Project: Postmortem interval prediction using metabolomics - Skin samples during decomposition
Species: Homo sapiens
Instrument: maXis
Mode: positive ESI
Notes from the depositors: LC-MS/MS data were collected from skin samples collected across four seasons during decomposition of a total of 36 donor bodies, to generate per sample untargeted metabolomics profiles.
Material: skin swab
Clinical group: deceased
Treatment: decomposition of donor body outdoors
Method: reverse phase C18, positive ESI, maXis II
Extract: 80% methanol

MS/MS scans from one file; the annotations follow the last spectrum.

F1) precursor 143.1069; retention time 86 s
143.106/100 C8H15O2+ precursor
125.098/79 C8H13O+ (loss of H2O)
125.082/20
107.087/19 C8H11+ (loss of 2 H2O)
126.101/8
97.102/7 C7H13+ (loss of CH2O2)
133.952/6
113.966/5
F2) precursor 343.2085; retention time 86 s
183.099/100 C8H16NaO3+
163.077/61 C10H11O2+
164.080/16
105.032/9
184.101/6
181.080/6
183.006/4
280.059/4
282.853/4
255.982/3
257.086/3
105.012/3
183.043/3
185.109/3
F3) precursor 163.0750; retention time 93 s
163.077/100 C10H11O2+ precursor
105.035/45 C7H5O+ (loss of C3H6O)
105.069/17 C8H9+ (loss of C2H2O2)
91.055/12 C7H7+ (loss of C3H4O2)
F4) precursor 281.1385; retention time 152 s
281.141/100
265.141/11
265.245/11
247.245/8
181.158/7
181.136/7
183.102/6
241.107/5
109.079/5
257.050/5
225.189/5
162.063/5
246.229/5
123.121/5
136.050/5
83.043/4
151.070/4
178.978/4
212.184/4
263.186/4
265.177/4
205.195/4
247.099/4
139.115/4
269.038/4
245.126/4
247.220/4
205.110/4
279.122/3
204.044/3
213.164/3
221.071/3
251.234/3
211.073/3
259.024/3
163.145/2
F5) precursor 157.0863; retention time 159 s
111.081/100 C7H11O+ (loss of CH2O2)
83.086/45 C6H11+ (loss of C2H2O3)
157.089/34
83.069/20
129.068/12
139.077/11 C8H11O2+ (loss of H2O)
155.069/11
93.068/9
95.049/9 C6H7O+ (loss of C2H6O2)
84.083/8
129.091/8 C7H13O2+ (loss of CO)
97.062/8
98.063/7

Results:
F1 (143.1069): Likely formula C8H14O2 ([M+H]+, ion C8H15O2+). Likely class: Lactones.
Ranked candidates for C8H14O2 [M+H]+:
- CCCC1CCCC(=O)O1, p=0.20
- gamma-Octanolactone, CCCCC1CCC(=O)O1, p=0.12
- something else, p=0.68
F2 (343.2085): The ion is C16H32NaO6+.
F3 (163.0750): Likely formula C10H10O2 ([M+H]+, ion C10H11O2+).
Ranked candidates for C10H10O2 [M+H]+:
- 1-(7-methoxycyclohepta-1,3,4,6-tetraen-1-yl)ethanone, COC1=CC=C=CC=C1C(C)=O, p=0.26
- Benzoylacetone, CC(=O)CC(=O)c1ccccc1, p=0.17
- 2-hydroxy-3-(2-methylphenyl)prop-2-enal, Cc1ccccc1C=C(O)C=O, p=0.17
- Allyl benzoate, C=CCOC(=O)c1ccccc1, p=0.08
- 4-phenyl-1,6-dioxaspiro[2.3]hexane, c1ccc(C2COC23CO3)cc1, p=0.06
- something else, p=0.26
F4 (281.1385): Unassigned.
F5 (157.0863): The ion is C8H13O3+.
